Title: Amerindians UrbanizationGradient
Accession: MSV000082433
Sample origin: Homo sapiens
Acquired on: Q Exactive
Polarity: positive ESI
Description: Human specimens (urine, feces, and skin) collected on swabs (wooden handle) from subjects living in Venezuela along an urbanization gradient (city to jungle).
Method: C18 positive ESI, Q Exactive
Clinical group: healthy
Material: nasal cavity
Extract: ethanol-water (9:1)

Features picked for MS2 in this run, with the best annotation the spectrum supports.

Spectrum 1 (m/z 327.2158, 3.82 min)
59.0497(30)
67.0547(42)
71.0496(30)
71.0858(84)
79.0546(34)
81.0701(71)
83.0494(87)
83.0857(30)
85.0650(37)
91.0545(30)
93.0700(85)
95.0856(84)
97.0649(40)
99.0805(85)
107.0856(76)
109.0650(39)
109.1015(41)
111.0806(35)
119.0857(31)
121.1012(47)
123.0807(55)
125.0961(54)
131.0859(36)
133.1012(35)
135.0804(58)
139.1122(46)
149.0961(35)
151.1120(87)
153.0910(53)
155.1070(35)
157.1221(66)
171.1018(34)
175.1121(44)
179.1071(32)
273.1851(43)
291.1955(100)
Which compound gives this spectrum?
The ion is C18H31O5+. (p = 0.99).
Peak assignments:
59.0497 = C3H7O+
67.0547 = C5H7+
71.0496 = C4H7O+
71.0858 = C5H11+
79.0546 = C6H7+
81.0701 = C6H9+
83.0494 = C5H7O+
83.0857 = C6H11+
85.0650 = C5H9O+
91.0545 = C7H7+
93.0700 = C7H9+
95.0856 = C7H11+
97.0649 = C6H9O+
99.0805 = C6H11O+
107.0856 = C8H11+
109.0650 = C7H9O+
109.1015 = C8H13+
111.0806 = C7H11O+
119.0857 = C9H11+
121.1012 = C9H13+
123.0807 = C8H11O+
125.0961 = C8H13O+
131.0859 = C10H11+
133.1012 = C10H13+
135.0804 = C9H11O+
139.1122 = C9H15O+
149.0961 = C10H13O+
151.1120 = C10H15O+
153.0910 = C9H13O2+
155.1070 = C9H15O2+
157.1221 = C9H17O2+
171.1018 = C9H15O3+
175.1121 = C12H15O+
179.1071 = C11H15O2+
273.1851 = C18H25O2+ loss of 3 H2O
291.1955 = C18H27O3+ loss of 2 H2O

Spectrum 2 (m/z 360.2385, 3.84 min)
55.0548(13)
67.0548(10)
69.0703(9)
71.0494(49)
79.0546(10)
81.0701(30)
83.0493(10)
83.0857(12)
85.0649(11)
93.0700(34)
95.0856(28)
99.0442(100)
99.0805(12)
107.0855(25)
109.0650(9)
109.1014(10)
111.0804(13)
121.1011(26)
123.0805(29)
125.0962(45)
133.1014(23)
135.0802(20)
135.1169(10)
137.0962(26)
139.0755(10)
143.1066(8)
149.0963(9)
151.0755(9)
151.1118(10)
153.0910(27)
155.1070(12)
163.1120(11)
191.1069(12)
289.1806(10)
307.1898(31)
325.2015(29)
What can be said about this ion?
Likely formula C18H30O6 ([M+NH4]+, ion C18H34NO6+). (p = 0.98).
Peak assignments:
55.0548 = C4H7+
67.0548 = C5H7+
69.0703 = C5H9+
71.0494 = C4H7O+
79.0546 = C6H7+
81.0701 = C6H9+
83.0493 = C5H7O+
83.0857 = C6H11+
85.0649 = C5H9O+
93.0700 = C7H9+
95.0856 = C7H11+
99.0442 = C5H7O2+
99.0805 = C6H11O+
107.0855 = C8H11+
109.0650 = C7H9O+
109.1014 = C8H13+
111.0804 = C7H11O+
121.1011 = C9H13+
123.0805 = C8H11O+
125.0962 = C8H13O+
133.1014 = C10H13+
135.0802 = C9H11O+
135.1169 = C10H15+
137.0962 = C9H13O+
139.0755 = C8H11O2+
143.1066 = C8H15O2+
149.0963 = C10H13O+
151.0755 = C9H11O2+
151.1118 = C10H15O+
153.0910 = C9H13O2+
155.1070 = C9H15O2+
163.1120 = C11H15O+
191.1069 = C12H15O2+
289.1806 = C18H25O3+ loss of H9NO3
307.1898 = C18H27O4+ loss of 2 H2O + NH3
325.2015 = C18H29O5+ loss of H2O + NH3

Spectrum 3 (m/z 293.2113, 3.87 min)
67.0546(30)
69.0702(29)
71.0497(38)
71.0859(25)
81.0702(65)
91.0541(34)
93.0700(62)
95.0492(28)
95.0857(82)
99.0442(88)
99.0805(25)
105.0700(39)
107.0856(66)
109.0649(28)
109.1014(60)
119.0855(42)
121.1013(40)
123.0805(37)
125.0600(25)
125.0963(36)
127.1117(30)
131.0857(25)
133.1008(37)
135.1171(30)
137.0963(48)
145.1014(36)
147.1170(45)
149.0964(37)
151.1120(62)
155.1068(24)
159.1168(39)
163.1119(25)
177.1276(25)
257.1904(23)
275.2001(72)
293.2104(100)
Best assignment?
The ion is C18H29O3+. Class: Fatty Acyls. (p = 1.00).
Peak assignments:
67.0546 = C5H7+
69.0702 = C5H9+
71.0497 = C4H7O+
71.0859 = C5H11+
81.0702 = C6H9+
91.0541 = C7H7+
93.0700 = C7H9+
95.0492 = C6H7O+
95.0857 = C7H11+
99.0442 = C5H7O2+
99.0805 = C6H11O+
105.0700 = C8H9+
107.0856 = C8H11+
109.0649 = C7H9O+
109.1014 = C8H13+
119.0855 = C9H11+
121.1013 = C9H13+
123.0805 = C8H11O+
125.0600 = C7H9O2+
125.0963 = C8H13O+
127.1117 = C8H15O+
131.0857 = C10H11+
133.1008 = C10H13+
135.1171 = C10H15+
137.0963 = C9H13O+
145.1014 = C11H13+
147.1170 = C11H15+
149.0964 = C10H13O+
151.1120 = C10H15O+
155.1068 = C9H15O2+
159.1168 = C12H15+
163.1119 = C11H15O+
177.1276 = C12H17O+
257.1904 = C18H25O+ loss of 2 H2O
275.2001 = C18H27O2+ loss of H2O
293.2104 = C18H29O3+ (precursor)

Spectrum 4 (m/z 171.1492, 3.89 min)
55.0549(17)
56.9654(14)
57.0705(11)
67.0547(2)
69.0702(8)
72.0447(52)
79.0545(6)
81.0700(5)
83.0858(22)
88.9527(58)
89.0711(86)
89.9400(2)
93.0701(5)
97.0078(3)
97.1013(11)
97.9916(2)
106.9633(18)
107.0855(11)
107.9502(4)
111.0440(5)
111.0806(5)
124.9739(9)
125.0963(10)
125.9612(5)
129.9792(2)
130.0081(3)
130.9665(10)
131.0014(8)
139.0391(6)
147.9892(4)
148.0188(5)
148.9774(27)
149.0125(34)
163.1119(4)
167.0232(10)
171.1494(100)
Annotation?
The ion is C9H19N2O+. (p = 0.96).
Peak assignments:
55.0549 = C4H7+
57.0705 = C4H9+
69.0702 = C5H9+
72.0447 = C3H6NO+ loss of C6H13N
79.0545 = C6H7+ loss of C3H12N2O
81.0700 = C6H9+ loss of C3H10N2O
83.0858 = C6H11+ loss of C3H8N2O
89.0711 = C3H9N2O+ loss of C6H10
93.0701 = C7H9+ loss of C2H10N2O
97.1013 = C7H13+ loss of C2H6N2O
107.0855 = C8H11+ loss of CH8N2O
111.0806 = C7H11O+ loss of C2H8N2
125.0963 = C8H13O+ loss of CH6N2
171.1494 = C9H19N2O+ (precursor)
Ranked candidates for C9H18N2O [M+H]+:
3-Cyclohexyl-1,1-dimethylurea, CN(C)C(=O)NC1CCCCC1 0.36
none of these 0.64

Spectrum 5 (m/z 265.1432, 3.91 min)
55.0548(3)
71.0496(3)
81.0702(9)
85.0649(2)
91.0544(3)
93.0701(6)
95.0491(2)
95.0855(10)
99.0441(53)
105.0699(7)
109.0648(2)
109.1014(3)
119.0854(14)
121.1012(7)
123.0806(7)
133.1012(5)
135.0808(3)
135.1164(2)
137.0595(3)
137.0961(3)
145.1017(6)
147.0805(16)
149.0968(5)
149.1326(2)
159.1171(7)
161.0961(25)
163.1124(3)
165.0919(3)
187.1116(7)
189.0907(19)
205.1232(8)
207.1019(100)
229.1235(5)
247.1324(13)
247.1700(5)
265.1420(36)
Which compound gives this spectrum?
The ion is C15H21O4+. (p = 1.00).
Peak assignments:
81.0702 = C6H9+
93.0701 = C7H9+
95.0855 = C7H11+
99.0441 = C5H7O2+
105.0699 = C8H9+
119.0854 = C9H11+
121.1012 = C9H13+
123.0806 = C8H11O+
133.1012 = C10H13+
145.1017 = C11H13+
147.0805 = C10H11O+
149.0968 = C10H13O+
159.1171 = C12H15+
161.0961 = C11H13O+
187.1116 = C13H15O+ loss of C2H6O3
189.0907 = C12H13O2+ loss of C3H8O2
205.1232 = C13H17O2+ loss of C2H4O2
207.1019 = C12H15O3+ loss of C3H6O
229.1235 = C15H17O2+ loss of 2 H2O
247.1324 = C15H19O3+ loss of H2O
265.1420 = C15H21O4+ (precursor)
Ranked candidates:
CC(=O)CCC1=C(C)CC2OC(=O)C(C)C2CC1=O as [M+H]+ 0.06
4,4-bis(2-oxopropyl)nonane-2,5,8-trione, CC(=O)CCC(=O)C(CC(C)=O)(CC(C)=O)CC(C)=O as [M+H-H2O]+ 0.06
none of these 0.88

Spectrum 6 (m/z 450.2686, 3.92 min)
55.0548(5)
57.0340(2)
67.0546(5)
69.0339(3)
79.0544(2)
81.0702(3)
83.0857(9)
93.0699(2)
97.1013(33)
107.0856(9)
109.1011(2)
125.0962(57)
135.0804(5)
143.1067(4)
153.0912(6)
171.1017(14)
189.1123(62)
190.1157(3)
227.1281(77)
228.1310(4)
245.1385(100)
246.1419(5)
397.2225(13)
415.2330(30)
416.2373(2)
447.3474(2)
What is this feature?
Best ion formula, uncertain: C21H40NO9+.
Peak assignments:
55.0548 = C4H7+
67.0546 = C5H7+
83.0857 = C6H11+
97.1013 = C7H13+
107.0856 = C8H11+
125.0962 = C8H13O+
135.0804 = C9H11O+
153.0912 = C9H13O2+
171.1017 = C9H15O3+
189.1123 = C9H17O4+
227.1281 = C12H19O4+
245.1385 = C12H21O5+
397.2225 = C21H33O7+ loss of 2 H2O + NH3
415.2330 = C21H35O8+ loss of H2O + NH3

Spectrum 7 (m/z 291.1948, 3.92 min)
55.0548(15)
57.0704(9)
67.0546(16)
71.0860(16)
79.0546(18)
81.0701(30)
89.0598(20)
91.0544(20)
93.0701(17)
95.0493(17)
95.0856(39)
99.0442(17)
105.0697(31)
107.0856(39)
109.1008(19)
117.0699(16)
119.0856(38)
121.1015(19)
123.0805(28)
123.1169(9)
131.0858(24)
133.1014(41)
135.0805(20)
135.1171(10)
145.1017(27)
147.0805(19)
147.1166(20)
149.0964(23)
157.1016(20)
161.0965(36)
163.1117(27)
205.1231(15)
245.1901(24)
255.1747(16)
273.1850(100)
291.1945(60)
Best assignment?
The ion is C18H27O3+. (p = 1.00).
Peak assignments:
55.0548 = C4H7+
57.0704 = C4H9+
67.0546 = C5H7+
71.0860 = C5H11+
79.0546 = C6H7+
81.0701 = C6H9+
91.0544 = C7H7+
93.0701 = C7H9+
95.0493 = C6H7O+
95.0856 = C7H11+
99.0442 = C5H7O2+
105.0697 = C8H9+
107.0856 = C8H11+
109.1008 = C8H13+
117.0699 = C9H9+
119.0856 = C9H11+
121.1015 = C9H13+
123.0805 = C8H11O+
123.1169 = C9H15+
131.0858 = C10H11+
133.1014 = C10H13+
135.0805 = C9H11O+
135.1171 = C10H15+
145.1017 = C11H13+
147.0805 = C10H11O+
147.1166 = C11H15+
149.0964 = C10H13O+
157.1016 = C12H13+
161.0965 = C11H13O+
163.1117 = C11H15O+
205.1231 = C13H17O2+ loss of C5H10O
245.1901 = C17H25O+ loss of CH2O2
255.1747 = C18H23O+ loss of 2 H2O
273.1850 = C18H25O2+ loss of H2O
291.1945 = C18H27O3+ (precursor)

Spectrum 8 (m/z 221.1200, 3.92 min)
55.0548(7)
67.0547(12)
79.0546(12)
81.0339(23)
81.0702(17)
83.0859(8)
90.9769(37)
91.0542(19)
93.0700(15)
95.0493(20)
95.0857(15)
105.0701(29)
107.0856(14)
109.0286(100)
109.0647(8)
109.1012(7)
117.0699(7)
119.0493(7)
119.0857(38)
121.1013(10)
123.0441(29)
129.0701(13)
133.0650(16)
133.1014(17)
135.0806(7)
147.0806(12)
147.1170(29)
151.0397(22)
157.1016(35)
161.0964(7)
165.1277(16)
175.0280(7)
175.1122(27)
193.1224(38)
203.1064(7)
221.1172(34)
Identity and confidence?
The ion is C13H17O3+. (p = 0.92).
Peak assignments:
55.0548 = C4H7+
67.0547 = C5H7+
79.0546 = C6H7+
81.0339 = C5H5O+
81.0702 = C6H9+
83.0859 = C6H11+
91.0542 = C7H7+
93.0700 = C7H9+
95.0493 = C6H7O+
95.0857 = C7H11+
105.0701 = C8H9+
107.0856 = C8H11+
109.0286 = C6H5O2+
109.0647 = C7H9O+
109.1012 = C8H13+
117.0699 = C9H9+
119.0493 = C8H7O+
119.0857 = C9H11+
121.1013 = C9H13+
123.0441 = C7H7O2+ loss of C6H10O
129.0701 = C10H9+ loss of C3H8O3
133.0650 = C9H9O+ loss of C4H8O2
133.1014 = C10H13+ loss of C3H4O3
135.0806 = C9H11O+ loss of C4H6O2
147.0806 = C10H11O+ loss of C3H6O2
147.1170 = C11H15+ loss of C2H2O3
151.0397 = C8H7O3+ loss of C5H10
157.1016 = C12H13+ loss of CH2O2 + H2O
161.0964 = C11H13O+ loss of C2H4O2
165.1277 = C11H17O+ loss of C2O2
175.1122 = C12H15O+ loss of CH2O2
193.1224 = C12H17O2+ loss of CO
203.1064 = C13H15O2+ loss of H2O
221.1172 = C13H17O3+ (precursor)

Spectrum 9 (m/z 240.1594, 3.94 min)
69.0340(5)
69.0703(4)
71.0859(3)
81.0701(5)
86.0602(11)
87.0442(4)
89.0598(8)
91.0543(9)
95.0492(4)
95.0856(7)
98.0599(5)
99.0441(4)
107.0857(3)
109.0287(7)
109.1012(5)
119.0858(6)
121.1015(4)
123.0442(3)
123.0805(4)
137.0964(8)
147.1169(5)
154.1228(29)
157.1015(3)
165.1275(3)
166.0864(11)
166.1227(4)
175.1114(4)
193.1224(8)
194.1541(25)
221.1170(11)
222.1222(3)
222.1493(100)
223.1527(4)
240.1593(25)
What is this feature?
Likely formula C13H21NO3 ([M+H]+, ion C13H22NO3+). (p = 0.78).
Peak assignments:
69.0340 = C4H5O+
81.0701 = C6H9+
86.0602 = C4H8NO+
87.0442 = C4H7O2+
91.0543 = C7H7+
95.0492 = C6H7O+
95.0856 = C7H11+
98.0599 = C5H8NO+
109.0287 = C6H5O2+
109.1012 = C8H13+
119.0858 = C9H11+
123.0805 = C8H11O+
137.0964 = C9H13O+
147.1169 = C11H15+ loss of C2H7NO3
154.1228 = C9H16NO+ loss of C4H6O2
166.0864 = C9H12NO2+ loss of C4H10O
193.1224 = C12H17O2+ loss of CH5NO
194.1541 = C12H20NO+ loss of CH2O2
222.1493 = C13H20NO2+ loss of H2O
240.1593 = C13H22NO3+ (precursor)

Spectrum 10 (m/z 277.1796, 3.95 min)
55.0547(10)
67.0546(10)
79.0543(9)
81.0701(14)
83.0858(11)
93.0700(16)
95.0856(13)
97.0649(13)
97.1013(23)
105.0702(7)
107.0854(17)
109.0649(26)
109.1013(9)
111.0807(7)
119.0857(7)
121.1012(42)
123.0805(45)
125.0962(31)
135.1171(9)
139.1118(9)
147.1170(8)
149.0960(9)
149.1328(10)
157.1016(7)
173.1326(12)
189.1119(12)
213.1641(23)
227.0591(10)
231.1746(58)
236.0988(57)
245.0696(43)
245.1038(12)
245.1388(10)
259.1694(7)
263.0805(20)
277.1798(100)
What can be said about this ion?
The ion is C17H25O3+. (p = 1.00).
Peak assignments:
55.0547 = C4H7+
67.0546 = C5H7+
79.0543 = C6H7+
81.0701 = C6H9+
83.0858 = C6H11+
93.0700 = C7H9+
95.0856 = C7H11+
97.0649 = C6H9O+
97.1013 = C7H13+
105.0702 = C8H9+
107.0854 = C8H11+
109.0649 = C7H9O+
109.1013 = C8H13+
111.0807 = C7H11O+
119.0857 = C9H11+
121.1012 = C9H13+
123.0805 = C8H11O+
125.0962 = C8H13O+
135.1171 = C10H15+
139.1118 = C9H15O+
147.1170 = C11H15+
149.0960 = C10H13O+
149.1328 = C11H17+
157.1016 = C12H13+
173.1326 = C13H17+
213.1641 = C16H21+ loss of CH2O2 + H2O
231.1746 = C16H23O+ loss of CH2O2
259.1694 = C17H23O2+ loss of H2O
277.1798 = C17H25O3+ (precursor)
Ranked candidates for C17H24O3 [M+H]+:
13-Keto-8(14)-Podocarpen-18-oic acid, CC1(C(=O)O)CCCC2(C)C3CCC(=O)C=C3CCC12 0.44
none of these 0.56

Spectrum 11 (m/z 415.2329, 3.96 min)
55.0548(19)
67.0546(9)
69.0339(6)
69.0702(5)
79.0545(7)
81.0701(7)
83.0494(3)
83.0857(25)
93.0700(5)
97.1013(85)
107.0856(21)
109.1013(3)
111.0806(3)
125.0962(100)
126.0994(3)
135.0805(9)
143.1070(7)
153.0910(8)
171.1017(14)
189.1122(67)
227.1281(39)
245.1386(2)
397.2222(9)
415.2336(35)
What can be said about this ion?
The ion is C21H35O8+. (p = 0.94).
Peak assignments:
55.0548 = C4H7+
67.0546 = C5H7+
69.0339 = C4H5O+
69.0702 = C5H9+
79.0545 = C6H7+
81.0701 = C6H9+
83.0857 = C6H11+
93.0700 = C7H9+
97.1013 = C7H13+
107.0856 = C8H11+
125.0962 = C8H13O+
135.0805 = C9H11O+
143.1070 = C8H15O2+
153.0910 = C9H13O2+
171.1017 = C9H15O3+
189.1122 = C9H17O4+
227.1281 = C12H19O4+
397.2222 = C21H33O7+ loss of H2O
415.2336 = C21H35O8+ (precursor)

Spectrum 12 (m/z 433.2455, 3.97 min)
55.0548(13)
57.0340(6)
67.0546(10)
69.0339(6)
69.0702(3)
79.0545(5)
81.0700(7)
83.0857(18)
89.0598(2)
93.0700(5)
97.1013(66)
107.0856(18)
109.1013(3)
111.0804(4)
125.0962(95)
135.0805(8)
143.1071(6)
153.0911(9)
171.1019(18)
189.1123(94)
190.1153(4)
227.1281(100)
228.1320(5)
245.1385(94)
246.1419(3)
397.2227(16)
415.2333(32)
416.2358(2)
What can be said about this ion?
Best ion formula, uncertain: C21H37O9+.
Peak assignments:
55.0548 = C4H7+
57.0340 = C3H5O+
67.0546 = C5H7+
69.0339 = C4H5O+
79.0545 = C6H7+
81.0700 = C6H9+
83.0857 = C6H11+
93.0700 = C7H9+
97.1013 = C7H13+
107.0856 = C8H11+
111.0804 = C7H11O+
125.0962 = C8H13O+
135.0805 = C9H11O+
143.1071 = C8H15O2+
153.0911 = C9H13O2+
171.1019 = C9H15O3+
189.1123 = C9H17O4+
227.1281 = C12H19O4+
245.1385 = C12H21O5+
397.2227 = C21H33O7+ loss of 2 H2O
415.2333 = C21H35O8+ loss of H2O

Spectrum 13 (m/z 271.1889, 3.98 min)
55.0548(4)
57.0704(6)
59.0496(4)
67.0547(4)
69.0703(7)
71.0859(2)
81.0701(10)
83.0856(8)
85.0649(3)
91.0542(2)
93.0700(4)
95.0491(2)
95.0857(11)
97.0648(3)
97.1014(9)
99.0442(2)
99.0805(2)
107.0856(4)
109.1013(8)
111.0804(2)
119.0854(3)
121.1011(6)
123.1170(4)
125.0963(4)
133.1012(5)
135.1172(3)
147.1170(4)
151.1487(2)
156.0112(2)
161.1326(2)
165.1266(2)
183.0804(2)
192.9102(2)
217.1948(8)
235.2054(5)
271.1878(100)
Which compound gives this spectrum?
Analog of Nephrosteranic acid (CCCCCCCCCCCC1OC(=O)C(C)C1C(=O)O); mass difference -28.0313, -C2H4. That gives C15H26O4 ([M+H]+). The scaffold is a hypothesis.
Peak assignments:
55.0548 = C4H7+
57.0704 = C4H9+
67.0547 = C5H7+
69.0703 = C5H9+
71.0859 = C5H11+
81.0701 = C6H9+
83.0856 = C6H11+
91.0542 = C7H7+
93.0700 = C7H9+
95.0491 = C6H7O+
95.0857 = C7H11+
97.0648 = C6H9O+
97.1014 = C7H13+
107.0856 = C8H11+
109.1013 = C8H13+
111.0804 = C7H11O+
119.0854 = C9H11+
121.1011 = C9H13+
123.1170 = C9H15+
133.1012 = C10H13+
135.1172 = C10H15+
147.1170 = C11H15+
151.1487 = C11H19+
161.1326 = C12H17+
271.1878 = C15H27O4+ (precursor)

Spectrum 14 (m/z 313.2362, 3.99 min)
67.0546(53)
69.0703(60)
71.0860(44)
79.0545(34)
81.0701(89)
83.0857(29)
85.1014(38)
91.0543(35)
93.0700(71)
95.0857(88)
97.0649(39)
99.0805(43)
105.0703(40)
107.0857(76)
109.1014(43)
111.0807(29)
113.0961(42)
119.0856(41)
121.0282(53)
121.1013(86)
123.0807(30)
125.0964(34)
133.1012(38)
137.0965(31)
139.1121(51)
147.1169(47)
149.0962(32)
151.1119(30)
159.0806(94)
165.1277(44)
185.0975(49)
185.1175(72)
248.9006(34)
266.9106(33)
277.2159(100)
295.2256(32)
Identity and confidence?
The ion is C18H33O4+. (p = 1.00).
Peak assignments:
67.0546 = C5H7+
69.0703 = C5H9+
71.0860 = C5H11+
79.0545 = C6H7+
81.0701 = C6H9+
83.0857 = C6H11+
85.1014 = C6H13+
91.0543 = C7H7+
93.0700 = C7H9+
95.0857 = C7H11+
97.0649 = C6H9O+
99.0805 = C6H11O+
105.0703 = C8H9+
107.0857 = C8H11+
109.1014 = C8H13+
111.0807 = C7H11O+
113.0961 = C7H13O+
119.0856 = C9H11+
121.0282 = C7H5O2+
121.1013 = C9H13+
123.0807 = C8H11O+
125.0964 = C8H13O+
133.1012 = C10H13+
137.0965 = C9H13O+
139.1121 = C9H15O+
147.1169 = C11H15+
149.0962 = C10H13O+
151.1119 = C10H15O+
159.0806 = C11H11O+
165.1277 = C11H17O+
185.1175 = C10H17O3+
277.2159 = C18H29O2+ loss of 2 H2O
295.2256 = C18H31O3+ loss of H2O

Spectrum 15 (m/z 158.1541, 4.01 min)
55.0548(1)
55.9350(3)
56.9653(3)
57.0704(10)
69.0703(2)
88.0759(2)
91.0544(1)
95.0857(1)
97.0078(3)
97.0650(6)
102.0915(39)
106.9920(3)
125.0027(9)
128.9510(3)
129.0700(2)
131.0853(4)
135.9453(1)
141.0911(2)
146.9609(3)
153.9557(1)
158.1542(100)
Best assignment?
Likely formula C9H19NO ([M+H]+, ion C9H20NO+). (p = 0.98).
Peak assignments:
57.0704 = C4H9+
69.0703 = C5H9+ loss of C4H11NO
88.0759 = C4H10NO+ loss of C5H10
102.0915 = C5H12NO+ loss of C4H8
158.1542 = C9H20NO+ (precursor)

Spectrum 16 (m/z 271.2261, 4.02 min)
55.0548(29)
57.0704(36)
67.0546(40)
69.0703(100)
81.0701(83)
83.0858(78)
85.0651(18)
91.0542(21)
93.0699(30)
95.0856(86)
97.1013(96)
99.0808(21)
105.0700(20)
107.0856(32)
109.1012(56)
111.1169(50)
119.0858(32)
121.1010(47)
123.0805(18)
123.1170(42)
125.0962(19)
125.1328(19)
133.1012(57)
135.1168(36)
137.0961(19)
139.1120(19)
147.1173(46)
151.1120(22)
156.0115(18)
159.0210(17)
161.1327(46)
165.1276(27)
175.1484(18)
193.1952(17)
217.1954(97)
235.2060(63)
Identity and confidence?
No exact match. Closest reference: 16-hydroxypalmitic acid, O=C(O)CCCCCCCCCCCCCCCO ([M+H]+ 273.2424), shifted by -2.0157 (-H2). Formula C16H30O3, [M+H]+. Likely change: two fewer hydrogens (one more ring or double bond). The scaffold is a hypothesis.
Peak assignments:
55.0548 = C4H7+
57.0704 = C4H9+
67.0546 = C5H7+
69.0703 = C5H9+
81.0701 = C6H9+
83.0858 = C6H11+
85.0651 = C5H9O+
91.0542 = C7H7+
93.0699 = C7H9+
95.0856 = C7H11+
97.1013 = C7H13+
99.0808 = C6H11O+
105.0700 = C8H9+
107.0856 = C8H11+
109.1012 = C8H13+
111.1169 = C8H15+
119.0858 = C9H11+
121.1010 = C9H13+
123.0805 = C8H11O+
123.1170 = C9H15+
125.0962 = C8H13O+
125.1328 = C9H17+
133.1012 = C10H13+
135.1168 = C10H15+
137.0961 = C9H13O+
139.1120 = C9H15O+
147.1173 = C11H15+
175.1484 = C13H19+ loss of C3H12O3
193.1952 = C14H25+ loss of C2H6O3
217.1954 = C16H25+ loss of 3 H2O
235.2060 = C16H27O+ loss of 2 H2O

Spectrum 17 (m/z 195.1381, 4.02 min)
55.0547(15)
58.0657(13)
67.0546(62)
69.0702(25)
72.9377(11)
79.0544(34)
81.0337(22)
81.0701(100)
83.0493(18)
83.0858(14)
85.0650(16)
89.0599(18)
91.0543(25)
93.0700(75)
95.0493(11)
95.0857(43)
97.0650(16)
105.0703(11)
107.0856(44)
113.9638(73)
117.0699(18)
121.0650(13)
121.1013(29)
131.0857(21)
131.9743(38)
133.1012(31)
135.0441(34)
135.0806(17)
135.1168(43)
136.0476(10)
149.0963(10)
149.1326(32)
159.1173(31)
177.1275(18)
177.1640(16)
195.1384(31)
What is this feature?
The ion is C12H19O2+. (p = 1.00).
Peak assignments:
55.0547 = C4H7+
67.0546 = C5H7+
69.0702 = C5H9+
79.0544 = C6H7+
81.0337 = C5H5O+
81.0701 = C6H9+
83.0493 = C5H7O+
83.0858 = C6H11+
85.0650 = C5H9O+
91.0543 = C7H7+
93.0700 = C7H9+
95.0493 = C6H7O+
95.0857 = C7H11+
97.0650 = C6H9O+ loss of C6H10O
105.0703 = C8H9+ loss of C4H10O2
107.0856 = C8H11+ loss of C4H8O2
117.0699 = C9H9+ loss of C3H10O2
121.0650 = C8H9O+ loss of C4H10O
121.1013 = C9H13+ loss of C3H6O2
131.0857 = C10H11+ loss of C2H8O2
133.1012 = C10H13+ loss of C2H6O2
135.0806 = C9H11O+ loss of C3H8O
135.1168 = C10H15+ loss of C2H4O2
149.0963 = C10H13O+ loss of C2H6O
149.1326 = C11H17+ loss of CH2O2
159.1173 = C12H15+ loss of 2 H2O
177.1275 = C12H17O+ loss of H2O
195.1384 = C12H19O2+ (precursor)

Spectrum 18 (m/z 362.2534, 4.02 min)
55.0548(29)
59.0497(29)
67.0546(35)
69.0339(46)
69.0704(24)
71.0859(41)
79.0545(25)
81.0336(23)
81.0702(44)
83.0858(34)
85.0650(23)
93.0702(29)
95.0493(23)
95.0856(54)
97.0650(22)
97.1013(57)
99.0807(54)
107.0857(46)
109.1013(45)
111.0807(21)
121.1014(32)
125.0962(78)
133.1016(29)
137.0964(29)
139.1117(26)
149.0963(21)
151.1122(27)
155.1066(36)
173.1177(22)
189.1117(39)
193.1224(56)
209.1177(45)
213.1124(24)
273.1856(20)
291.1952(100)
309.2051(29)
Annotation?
Likely formula C18H32O6 ([M+NH4]+, ion C18H36NO6+). (p = 0.97).
Peak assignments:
55.0548 = C4H7+
59.0497 = C3H7O+
67.0546 = C5H7+
69.0339 = C4H5O+
69.0704 = C5H9+
71.0859 = C5H11+
79.0545 = C6H7+
81.0336 = C5H5O+
81.0702 = C6H9+
83.0858 = C6H11+
85.0650 = C5H9O+
93.0702 = C7H9+
95.0493 = C6H7O+
95.0856 = C7H11+
97.0650 = C6H9O+
97.1013 = C7H13+
99.0807 = C6H11O+
107.0857 = C8H11+
109.1013 = C8H13+
111.0807 = C7H11O+
121.1014 = C9H13+
125.0962 = C8H13O+
133.1016 = C10H13+
137.0964 = C9H13O+
139.1117 = C9H15O+
149.0963 = C10H13O+
151.1122 = C10H15O+
155.1066 = C9H15O2+
173.1177 = C9H17O3+
189.1117 = C9H17O4+
193.1224 = C12H17O2+
273.1856 = C18H25O2+ loss of H11NO4
291.1952 = C18H27O3+ loss of H9NO3
309.2051 = C18H29O4+ loss of 2 H2O + NH3
